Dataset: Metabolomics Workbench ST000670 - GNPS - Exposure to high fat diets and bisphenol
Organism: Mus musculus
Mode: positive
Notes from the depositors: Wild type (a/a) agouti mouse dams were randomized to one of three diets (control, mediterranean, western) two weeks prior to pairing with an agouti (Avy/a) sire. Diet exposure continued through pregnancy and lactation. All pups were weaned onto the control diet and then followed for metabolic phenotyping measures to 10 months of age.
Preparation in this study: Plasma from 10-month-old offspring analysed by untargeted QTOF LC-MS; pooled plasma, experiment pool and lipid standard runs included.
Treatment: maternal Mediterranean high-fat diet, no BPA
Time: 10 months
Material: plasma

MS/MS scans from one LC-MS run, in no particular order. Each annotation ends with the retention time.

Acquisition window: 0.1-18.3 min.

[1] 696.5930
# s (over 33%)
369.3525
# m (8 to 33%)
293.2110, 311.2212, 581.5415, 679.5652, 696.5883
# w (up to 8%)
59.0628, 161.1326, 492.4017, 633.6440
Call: Fragment formulas: 679.5652 C45H75O4+, 492.4017 C30H54NO4+, 369.3525 C27H45+, 311.2212 C18H31O4+, 293.2110 C18H29O3+, 161.1326 C12H17+. C45H78NO4+; most likely C45H74O4 as [M+NH4]+. No structure assigned. Likely class: Steroids and steroid derivatives. Eluted at 8.89 min.

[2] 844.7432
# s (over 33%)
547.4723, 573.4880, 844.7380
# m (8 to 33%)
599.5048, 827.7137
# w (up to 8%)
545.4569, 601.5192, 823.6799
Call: Assigned ions: 599.5048 C39H67O4+, 573.4880 C37H65O4+, 547.4723 C35H63O4+. [M+NH4]+ of TG 50:4, C53H94O6 (rule-based lipid annotation). Eluted at 9.97 min.

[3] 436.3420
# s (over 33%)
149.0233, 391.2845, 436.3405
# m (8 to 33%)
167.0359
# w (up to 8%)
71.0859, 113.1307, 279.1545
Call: Main product ions: 391.2845 C24H39O4+, 149.0233 C8H5O3+, 71.0859 C5H11+. C26H46NO4+; most likely C26H42O4 as [M+NH4]+. No structure assigned. Likely class: Benzene and substituted derivatives. Eluted at 8.15 min.

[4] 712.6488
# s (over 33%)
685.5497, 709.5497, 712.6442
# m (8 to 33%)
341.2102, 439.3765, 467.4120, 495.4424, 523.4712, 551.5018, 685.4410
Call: Fragment formulas: 495.4424 C31H59O4+, 439.3765 C27H51O4+. [M+NH4]+ of TG 40:0, C43H82O6 (rule-based lipid annotation). Sum composition; the individual chains are not resolved. Eluted at 9.56 min.

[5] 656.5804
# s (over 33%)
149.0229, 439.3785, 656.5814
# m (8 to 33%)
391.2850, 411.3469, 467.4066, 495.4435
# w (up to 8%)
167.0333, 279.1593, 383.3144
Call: Fragments: 495.4435 C31H59O4+, 439.3785 C27H51O4+, 411.3469 C25H47O4+, 149.0229 C8H5O3+. Lipid: TG 36:0 (C39H74O6, [M+NH4]+). Eluted at 8.75 min.

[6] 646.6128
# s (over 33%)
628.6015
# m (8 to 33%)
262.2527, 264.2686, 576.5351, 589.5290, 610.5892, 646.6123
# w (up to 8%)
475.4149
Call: C42H80NO3+; most likely C42H79NO3 as [M+H]+. No structure assigned. Likely class: Sphingolipids. Eluted at 8.20 min.

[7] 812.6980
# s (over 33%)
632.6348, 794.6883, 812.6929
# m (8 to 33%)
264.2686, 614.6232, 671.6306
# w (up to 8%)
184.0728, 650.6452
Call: C48H94NO8+; most likely C48H93NO8 as [M+H]+. No structure assigned. Likely class: Sphingolipids. Eluted at 8.48 min.

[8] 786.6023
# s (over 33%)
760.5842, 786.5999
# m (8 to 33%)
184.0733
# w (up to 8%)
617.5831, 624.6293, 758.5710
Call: Fragments: 760.5842 C42H83NO8P+, 184.0733 C5H15NO4P+. [M+H]+ of PC 36:2, C44H84NO8P (rule-based lipid annotation). Sum composition; the individual chains are not resolved. Eluted at 8.08 min.

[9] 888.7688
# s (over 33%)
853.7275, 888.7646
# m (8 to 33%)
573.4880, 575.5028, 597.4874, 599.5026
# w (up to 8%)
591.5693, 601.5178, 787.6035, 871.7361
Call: Assigned ions: 871.7361 C55H99O7+, 853.7275 C55H97O6+, 599.5026 C39H67O4+, 591.5693 C39H75O3+, 575.5028 C37H67O4+, 573.4880 C37H65O4+. C55H102NO7+; most likely C55H98O7 as [M+NH4]+. No structure assigned. Likely class: Glycerolipids. Eluted at 9.06 min.

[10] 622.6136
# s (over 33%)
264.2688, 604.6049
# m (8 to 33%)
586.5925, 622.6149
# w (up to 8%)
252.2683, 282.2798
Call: Peaks explained: 604.6049 C40H78NO2+, 586.5925 C40H76NO+, 282.2798 C18H36NO+, 264.2688 C18H34N+, 252.2683 C17H34N+. Fragments are those of a ceramide. Mass fits Cer 18:1;O2/22:0, C40H79NO3, as [M+H]+. Double-bond positions are not determined. Eluted at 8.53 min.

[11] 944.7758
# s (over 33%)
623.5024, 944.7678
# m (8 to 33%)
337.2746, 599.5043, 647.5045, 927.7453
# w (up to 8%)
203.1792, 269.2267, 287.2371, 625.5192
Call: Fragment formulas: 927.7453 C61H99O6+, 647.5045 C43H67O4+, 623.5024 C41H67O4+, 599.5043 C39H67O4+, 337.2746 C21H37O3+, 287.2371 C20H31O+. Lipid: TG 58:10 (C61H98O6, [M+NH4]+). Eluted at 9.99 min.

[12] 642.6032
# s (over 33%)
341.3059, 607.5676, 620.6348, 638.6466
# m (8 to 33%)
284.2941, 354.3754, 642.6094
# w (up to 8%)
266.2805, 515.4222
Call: Main product ions: 607.5676 C39H75O4+, 341.3059 C21H41O3+, 284.2941 C18H38NO+. DG 18:0_18:0, C39H76O5, [M+NH4]+; diacylglycerol by its class-specific fragments. The spectrum gives chain length, not branching or attachment site. Eluted at 8.92 min.

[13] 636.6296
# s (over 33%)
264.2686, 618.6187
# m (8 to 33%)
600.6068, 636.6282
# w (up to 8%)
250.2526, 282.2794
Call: Peaks explained: 618.6187 C41H80NO2+, 600.6068 C41H78NO+, 264.2686 C18H34N+. Head-group and chain ions give ceramide: Cer 18:1;O2/23:0, C41H81NO3, [M+H]+. Double-bond positions are not determined. Eluted at 8.80 min.

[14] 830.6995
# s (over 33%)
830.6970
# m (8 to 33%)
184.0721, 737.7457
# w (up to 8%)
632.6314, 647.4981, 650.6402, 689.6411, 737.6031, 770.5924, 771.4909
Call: Main product ions: 647.4981 C36H72O7P+, 184.0721 C5H15NO4P+. ether phosphatidylcholine; PC O-40:1; C48H96NO7P; [M+H]+. Sum composition; the individual chains are not resolved. Eluted at 8.99 min.

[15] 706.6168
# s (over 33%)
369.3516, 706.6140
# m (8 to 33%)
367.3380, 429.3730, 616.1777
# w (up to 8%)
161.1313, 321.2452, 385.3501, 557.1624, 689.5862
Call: Peaks explained: 689.5862 C47H77O3+, 429.3730 C29H49O2+, 369.3516 C27H45+, 367.3380 C27H43+, 161.1313 C12H17+. Lipid CE 20:4;O (C47H76O3, [M+NH4]+); chains and positions are not fixed. Eluted at 9.84 min.

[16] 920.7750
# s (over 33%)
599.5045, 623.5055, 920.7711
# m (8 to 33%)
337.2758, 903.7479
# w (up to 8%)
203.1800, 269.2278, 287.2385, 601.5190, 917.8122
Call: Fragment formulas: 903.7479 C59H99O6+, 623.5055 C41H67O4+, 599.5045 C39H67O4+. [M+NH4]+ of TG 56:8, C59H98O6 (rule-based lipid annotation). Sum composition; the individual chains are not resolved. Eluted at 10.02 min.

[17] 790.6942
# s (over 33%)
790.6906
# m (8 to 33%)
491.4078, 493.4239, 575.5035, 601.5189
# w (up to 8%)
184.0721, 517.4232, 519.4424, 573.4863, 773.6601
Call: Peaks explained: 601.5189 C39H69O4+, 575.5035 C37H67O4+, 493.4239 C31H57O4+, 491.4078 C31H55O4+. triacylglycerol; TG 46:3; C49H88O6; [M+NH4]+. Only the total of carbons and double bonds is known. Eluted at 9.71 min.

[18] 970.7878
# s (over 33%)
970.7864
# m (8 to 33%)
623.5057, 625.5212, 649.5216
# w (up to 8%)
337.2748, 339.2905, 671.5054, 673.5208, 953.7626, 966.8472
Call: Assigned ions: 953.7626 C63H101O6+, 673.5208 C45H69O4+, 649.5216 C43H69O4+, 625.5212 C41H69O4+, 623.5057 C41H67O4+, 337.2748 C21H37O3+. Lipid: TG 60:11 (C63H100O6, [M+NH4]+). Only the total of carbons and double bonds is known. Eluted at 10.12 min.

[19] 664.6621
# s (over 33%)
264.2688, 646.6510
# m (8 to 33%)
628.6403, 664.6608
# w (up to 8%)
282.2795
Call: Fragment formulas: 646.6510 C43H84NO2+, 264.2688 C18H34N+. ceramide; Cer 18:1;O2/25:0; C43H85NO3; [M+H]+. Double-bond positions are not determined. Eluted at 9.16 min.

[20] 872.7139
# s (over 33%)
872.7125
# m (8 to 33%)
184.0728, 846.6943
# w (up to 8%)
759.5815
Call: Main product ions: 846.6943 C48H97NO8P+, 184.0728 C5H15NO4P+. PC 42:1, C50H98NO8P, [M+H]+; phosphatidylcholine by its class-specific fragments. Sum composition; the individual chains are not resolved. Eluted at 9.10 min.

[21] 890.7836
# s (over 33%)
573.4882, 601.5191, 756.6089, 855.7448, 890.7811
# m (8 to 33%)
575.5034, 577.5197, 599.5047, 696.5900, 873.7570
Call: C55H104NO7+; most likely C55H100O7 as [M+NH4]+. No structure assigned. Likely class: Glycerolipids. Eluted at 9.33 min.

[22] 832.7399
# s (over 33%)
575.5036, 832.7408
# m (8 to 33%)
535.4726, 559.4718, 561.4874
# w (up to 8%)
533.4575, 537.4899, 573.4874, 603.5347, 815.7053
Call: Assigned ions: 575.5036 C37H67O4+, 535.4726 C34H63O4+. triacylglycerol; TG 49:3; C52H94O6; [M+NH4]+. Only the total of carbons and double bonds is known. Eluted at 10.13 min.
